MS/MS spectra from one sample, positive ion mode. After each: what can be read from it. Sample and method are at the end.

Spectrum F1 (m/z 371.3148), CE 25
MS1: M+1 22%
[71.0856, 12] = C5H11+
[101.0597, 36] = C5H9O2+
[102.0631, 4]
[111.0440, 57] = C6H7O2+
[112.0475, 8]
[129.0545, 100] = C6H9O3+
[130.0580, 15]
[147.0650, 65] = C6H11O4+
[148.0685, 10]
[259.1904, 4] = C14H27O4+ from *OC(=O)CCCCC(=O)OCC(CC)CCCC
Interpretation: Putatively Di(2-ethylhexyl) adipate (C22H42O4, [M+H]+): CCCCC(CC)COC(=O)CCCCC(=O)OCC(CC)CCCC. (Fatty Acyls). It comes off at 1510 s.

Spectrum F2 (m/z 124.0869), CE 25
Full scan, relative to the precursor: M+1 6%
[82.0526, 4]
[83.0604, 6] = C4H7N2+ (C2H3N lost)
[96.0444, 5]
[111.0378, 2]
[124.0868, 100] = C6H10N3+ precursor
Interpretation: Ion formula C6H10N3+; adduct and structure open. It comes off at 1476 s.

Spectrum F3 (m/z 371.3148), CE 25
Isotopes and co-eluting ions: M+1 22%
[71.0855, 12] = C5H11+
[83.0491, 3] = C5H7O+
[101.0596, 34] = C5H9O2+
[111.0439, 60] = C6H7O2+
[129.0544, 100] = C6H9O3+
[130.0580, 4]
[147.0649, 67] = C6H11O4+
[148.0684, 3]
[241.1798, 3] = C14H25O3+ from *C(=O)CCCCC(=O)OCC(CC)CCCC
[259.1904, 5] = C14H27O4+ from *OC(=O)CCCCC(=O)OCC(CC)CCCC
Interpretation: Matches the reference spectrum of Di(2-ethylhexyl) adipate. Formula C22H42O4, ion [M+H]+, structure CCCCC(CC)COC(=O)CCCCC(=O)OCC(CC)CCCC. Class: Fatty Acyls. It comes off at 1509 s.

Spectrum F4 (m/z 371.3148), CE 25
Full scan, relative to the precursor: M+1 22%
[71.0855, 12] = C5H11+
[83.0492, 2] = C5H7O+
[101.0596, 34] = C5H9O2+
[111.0439, 61] = C6H7O2+
[129.0545, 100] = C6H9O3+
[130.0580, 4]
[147.0649, 69] = C6H11O4+
[148.0685, 3]
[241.1797, 3] = C14H25O3+ from *C(=O)CCCCC(=O)OCC(CC)CCCC
[259.1904, 5] = C14H27O4+ from *OC(=O)CCCCC(=O)OCC(CC)CCCC
Interpretation: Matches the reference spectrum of Di(2-ethylhexyl) adipate. Formula C22H42O4, ion [M+H]+, structure CCCCC(CC)COC(=O)CCCCC(=O)OCC(CC)CCCC. Compound class: Lipids and lipid-like molecules / Fatty Acyls. It comes off at 1466 s.

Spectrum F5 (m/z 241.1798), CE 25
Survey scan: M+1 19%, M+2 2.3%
[57.0698, 23] = C4H9+
[83.0492, 24] = C5H7O+
[88.0516, 22]
[101.0596, 100] = C5H9O2+
[111.0441, 57] = C6H7O2+
[129.0544, 38] = C6H9O3+
[145.8667, 23]
[150.9328, 30]
[150.9395, 26]
[202.0777, 54]
Interpretation: Ion formula C14H25O3+; adduct and structure open. It comes off at 1465 s.

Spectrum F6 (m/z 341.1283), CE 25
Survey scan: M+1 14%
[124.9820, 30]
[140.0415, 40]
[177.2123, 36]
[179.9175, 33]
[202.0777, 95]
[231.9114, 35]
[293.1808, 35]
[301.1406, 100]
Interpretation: Unassigned. It comes off at 1455 s.

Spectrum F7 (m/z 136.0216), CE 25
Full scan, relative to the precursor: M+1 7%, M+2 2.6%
[53.9324, 1]
[91.0543, 1]
[95.0490, 1]
[101.1286, 1]
[109.0107, 4] = C6H5S+ (HCN lost)
[136.0215, 100] = C7H6NS+ precursor
Interpretation: Ion formula C7H6NS+; adduct and structure open. It comes off at 1501 s.

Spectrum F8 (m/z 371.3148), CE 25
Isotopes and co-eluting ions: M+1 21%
[71.0856, 12] = C5H11+
[101.0596, 39] = C5H9O2+
[102.0630, 4]
[111.0440, 61] = C6H7O2+
[112.0474, 8]
[129.0545, 100] = C6H9O3+
[130.0580, 14]
[147.0650, 64] = C6H11O4+
[148.0684, 9]
[259.1903, 3] = C14H27O4+ from *OC(=O)CCCCC(=O)OCC(CC)CCCC
Interpretation: Di(2-ethylhexyl) adipate, C22H42O4, [M+H]+, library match (level 2). SMILES CCCCC(CC)COC(=O)CCCCC(=O)OCC(CC)CCCC. (Lipids and lipid-like molecules > Fatty Acyls). It comes off at 1458 s.

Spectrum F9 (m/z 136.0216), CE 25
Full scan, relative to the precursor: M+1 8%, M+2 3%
[68.0742, 1]
[94.0650, 2]
[109.0106, 5] = C6H5S+ (HCN lost)
[118.0653, 1]
[133.0167, 1]
[136.0215, 100] = C7H6NS+ precursor
Interpretation: Ion formula C7H6NS+; adduct and structure open. It comes off at 1447 s.

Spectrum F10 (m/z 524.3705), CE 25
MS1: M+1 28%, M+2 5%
[86.0966, 2]
[184.0733, 100] = C5H15NO4P+
[185.0767, 8]
[227.2004, 2]
Interpretation: Ion formula C26H55NO7P+; adduct and structure open. Class: Glycerophospholipids. It comes off at 1448 s.

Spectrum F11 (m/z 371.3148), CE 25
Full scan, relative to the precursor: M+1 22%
[71.0855, 13] = C5H11+
[101.0596, 42] = C5H9O2+
[102.0630, 15]
[111.0440, 55] = C6H7O2+
[112.0474, 25]
[129.0545, 100] = C6H9O3+
[130.0579, 41]
[147.0650, 80] = C6H11O4+
[148.0684, 32]
[149.0695, 6]
Interpretation: [M+H]+ of C22H42O4. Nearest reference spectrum Di(2-ethylhexyl) adipate, C(CC)(CCCC)COC(=O)CCCCC(=O)OCC(CC)CCCC; the fit is partial, so an isomer is as likely. (Lipids and lipid-like molecules / Fatty Acyls). It comes off at 1467 s.

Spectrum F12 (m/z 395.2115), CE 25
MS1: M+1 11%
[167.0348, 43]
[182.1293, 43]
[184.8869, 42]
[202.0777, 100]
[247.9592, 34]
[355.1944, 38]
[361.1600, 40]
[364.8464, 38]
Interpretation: No confident match or formula. It comes off at 1489 s.

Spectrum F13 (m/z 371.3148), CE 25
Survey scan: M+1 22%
[71.0855, 14] = C5H11+
[101.0596, 39] = C5H9O2+
[102.0629, 12]
[111.0440, 56] = C6H7O2+
[112.0473, 24]
[129.0545, 100] = C6H9O3+
[130.0579, 41]
[147.0650, 71] = C6H11O4+
[148.0684, 33]
[149.0696, 6]
Interpretation: C22H42O4, [M+H]+: Di(2-ethylhexyl) adipate or an isomer (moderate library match). CCCCC(CC)COC(=O)CCCCC(=O)OCC(CC)CCCC. Belongs to Fatty Acyls. It comes off at 1510 s.

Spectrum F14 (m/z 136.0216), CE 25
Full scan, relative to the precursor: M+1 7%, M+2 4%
[53.9814, 1]
[94.0651, 1]
[95.0493, 1]
[105.0449, 1]
[109.0106, 4] = C6H5S+ (HCN lost)
[136.0215, 100] = C7H6NS+ precursor
Interpretation: Ion formula C7H6NS+; adduct and structure open. It comes off at 1511 s.

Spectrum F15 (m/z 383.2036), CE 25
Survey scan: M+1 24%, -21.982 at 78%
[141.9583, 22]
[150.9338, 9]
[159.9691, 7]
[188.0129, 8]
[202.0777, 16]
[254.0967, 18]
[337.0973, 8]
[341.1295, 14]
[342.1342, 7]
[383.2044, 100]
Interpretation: Unknown. It comes off at 1450 s.

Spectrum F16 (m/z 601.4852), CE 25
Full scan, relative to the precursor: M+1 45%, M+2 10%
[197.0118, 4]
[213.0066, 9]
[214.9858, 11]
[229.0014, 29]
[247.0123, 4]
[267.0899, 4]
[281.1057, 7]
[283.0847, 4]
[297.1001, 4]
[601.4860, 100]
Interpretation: No confident match or formula. It comes off at 1477 s.

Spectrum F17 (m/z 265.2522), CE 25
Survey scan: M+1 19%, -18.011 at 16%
[69.0700, 39] = C5H9+
[81.0700, 37] = C6H9+
[83.0856, 41] = C6H11+
[95.0856, 51] = C7H11+
[97.1012, 36] = C7H13+
[109.1012, 29] = C8H13+
[121.1011, 36] = C9H13+
[135.1168, 28] = C10H15+
[247.2420, 49] = C18H31+ (H2O lost)
[265.2525, 100] = C18H33O+ precursor
Interpretation: Ion formula C18H33O+; adduct and structure open. Class: Fatty Acyls. It comes off at 1491 s.

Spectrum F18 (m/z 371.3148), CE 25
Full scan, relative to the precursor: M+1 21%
[71.0856, 13] = C5H11+
[101.0597, 40] = C5H9O2+
[102.0631, 4]
[111.0440, 59] = C6H7O2+
[112.0474, 8]
[129.0545, 100] = C6H9O3+
[130.0580, 14]
[147.0650, 80] = C6H11O4+
[148.0685, 12]
[259.1903, 4] = C14H27O4+ from *OC(=O)CCCCC(=O)OCC(CC)CCCC
Interpretation: [M+H]+, C22H42O4, CCCCC(CC)COC(=O)CCCCC(=O)OCC(CC)CCCC, Di(2-ethylhexyl) adipate [level 2]. Belongs to Lipids and lipid-like molecules / Fatty Acyls. It comes off at 1500 s.

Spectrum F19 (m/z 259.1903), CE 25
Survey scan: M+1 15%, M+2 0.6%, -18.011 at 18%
[55.0544, 42] = C4H7+
[71.0858, 34] = C5H11+
[101.0596, 97] = C5H9O2+
[111.0440, 68] = C6H7O2+
[129.0546, 100] = C6H9O3+
[147.0650, 51] = C6H11O4+
[150.9338, 29]
[150.9407, 27]
[202.0329, 45]
[202.0777, 54]
Interpretation: Ion C14H27O4+, likely [M+H]+ of C14H26O4; structure open. Class: Fatty Acyls. It comes off at 1457 s.

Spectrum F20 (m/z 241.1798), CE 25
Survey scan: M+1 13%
[55.0543, 40] = C4H7+
[57.0700, 35] = C4H9+
[83.0492, 47] = C5H7O+
[95.0857, 30] = C7H11+
[101.0595, 100] = C5H9O2+
[111.0442, 62] = C6H7O2+
[129.0547, 37] = C6H9O3+
[202.0777, 67]
[205.1944, 29]
[219.0733, 27]
Interpretation: Ion formula C14H25O3+; adduct and structure open. It comes off at 1484 s.

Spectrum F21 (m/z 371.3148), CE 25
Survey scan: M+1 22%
[71.0855, 13] = C5H11+
[101.0596, 38] = C5H9O2+
[102.0630, 4]
[111.0439, 61] = C6H7O2+
[112.0474, 9]
[129.0544, 100] = C6H9O3+
[130.0579, 14]
[147.0649, 66] = C6H11O4+
[148.0684, 10]
[259.1905, 4] = C14H27O4+ from *OC(=O)CCCCC(=O)OCC(CC)CCCC
Interpretation: Putatively Di(2-ethylhexyl) adipate (C22H42O4, [M+H]+): C(CCCC(=O)OCC(CC)CCCC)C(=O)OCC(CC)CCCC. Compound class: Fatty Acyls. It comes off at 1466 s.

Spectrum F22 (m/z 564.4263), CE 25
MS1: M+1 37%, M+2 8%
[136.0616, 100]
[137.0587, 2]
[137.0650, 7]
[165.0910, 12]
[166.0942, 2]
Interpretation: No confident match or formula. It comes off at 1453 s.

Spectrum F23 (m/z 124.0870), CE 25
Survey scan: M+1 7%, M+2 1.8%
[57.9659, 3]
[82.0527, 4]
[83.0604, 6] = C4H7N2+ (C2H3N lost)
[124.0868, 100] = C6H10N3+ precursor
Interpretation: Ion formula C6H10N3+; adduct and structure open. It comes off at 1457 s.

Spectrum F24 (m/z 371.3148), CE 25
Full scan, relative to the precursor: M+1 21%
[71.0855, 15] = C5H11+
[101.0596, 38] = C5H9O2+
[102.0630, 12]
[111.0440, 60] = C6H7O2+
[112.0474, 23]
[129.0545, 100] = C6H9O3+
[130.0579, 46]
[147.0650, 74] = C6H11O4+
[148.0684, 33]
[149.0695, 7]
Interpretation: C22H42O4, [M+H]+: Di(2-ethylhexyl) adipate or an isomer (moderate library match). CCCCC(CC)COC(=O)CCCCC(=O)OCC(CC)CCCC. Belongs to Lipids and lipid-like molecules / Fatty Acyls. It comes off at 1458 s.

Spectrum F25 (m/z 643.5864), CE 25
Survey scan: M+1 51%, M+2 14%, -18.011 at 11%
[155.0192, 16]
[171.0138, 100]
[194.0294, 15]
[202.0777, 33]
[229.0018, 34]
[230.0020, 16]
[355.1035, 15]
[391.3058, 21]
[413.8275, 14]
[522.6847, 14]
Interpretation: Not annotated. It comes off at 1507 s.

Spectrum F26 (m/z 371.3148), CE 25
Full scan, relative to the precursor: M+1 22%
[71.0855, 14] = C5H11+
[101.0596, 38] = C5H9O2+
[102.0630, 14]
[111.0440, 59] = C6H7O2+
[112.0474, 24]
[129.0545, 100] = C6H9O3+
[130.0579, 43]
[147.0650, 82] = C6H11O4+
[148.0684, 36]
[149.0697, 6]
Interpretation: [M+H]+ of C22H42O4. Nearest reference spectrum Di(2-ethylhexyl) adipate, CCCCC(CC)COC(=O)CCCCC(=O)OCC(CC)CCCC; the fit is partial, so an isomer is as likely. Class: Lipids and lipid-like molecules / Fatty Acyls. It comes off at 1486 s.

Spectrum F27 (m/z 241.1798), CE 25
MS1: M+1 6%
[55.0543, 52] = C4H7+
[69.0701, 37] = C5H9+
[71.0856, 37] = C5H11+
[83.0855, 35] = C6H11+
[101.0596, 100] = C5H9O2+
[111.0443, 60] = C6H7O2+
[129.0548, 48] = C6H9O3+
[150.9343, 35]
[190.0012, 34]
[202.0777, 65]
Interpretation: Ion formula C14H25O3+; adduct and structure open. It comes off at 1493 s.

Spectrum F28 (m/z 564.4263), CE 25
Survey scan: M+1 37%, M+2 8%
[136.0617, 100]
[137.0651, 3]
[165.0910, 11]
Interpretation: Unknown. It comes off at 1453 s.

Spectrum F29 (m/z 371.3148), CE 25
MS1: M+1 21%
[71.0855, 12] = C5H11+
[83.0492, 2] = C5H7O+
[101.0596, 34] = C5H9O2+
[111.0439, 59] = C6H7O2+
[129.0544, 100] = C6H9O3+
[130.0580, 4]
[147.0649, 71] = C6H11O4+
[148.0684, 2]
[241.1797, 3] = C14H25O3+ from *C(=O)CCCCC(=O)OCC(CC)CCCC
[259.1905, 5] = C14H27O4+ from *OC(=O)CCCCC(=O)OCC(CC)CCCC
Interpretation: Neutral formula C22H42O4 ([M+H]+); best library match Di(2-ethylhexyl) adipate, SMILES C(CCCC(=O)OCC(CC)CCCC)C(=O)OCC(CC)CCCC. (Fatty Acyls). It comes off at 1458 s.

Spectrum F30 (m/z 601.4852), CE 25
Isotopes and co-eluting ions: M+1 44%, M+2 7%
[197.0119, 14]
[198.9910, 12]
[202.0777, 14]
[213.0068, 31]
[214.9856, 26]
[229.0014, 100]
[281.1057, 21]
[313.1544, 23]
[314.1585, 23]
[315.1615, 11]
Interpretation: No confident match or formula. It comes off at 1447 s.

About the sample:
Species: Homo sapiens
MS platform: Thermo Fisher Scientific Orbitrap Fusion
Material: infant stool
Clinical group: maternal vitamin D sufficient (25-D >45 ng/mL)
Extract: methanol
Sample metadata: chromatography: Reversed phase; Phenomenex Luna C18 (100 mm x 1 mm, 3-micron, 100 angstrom Pore); vitamin d status: High; sample source: Infant Stool MS Ionization
Project: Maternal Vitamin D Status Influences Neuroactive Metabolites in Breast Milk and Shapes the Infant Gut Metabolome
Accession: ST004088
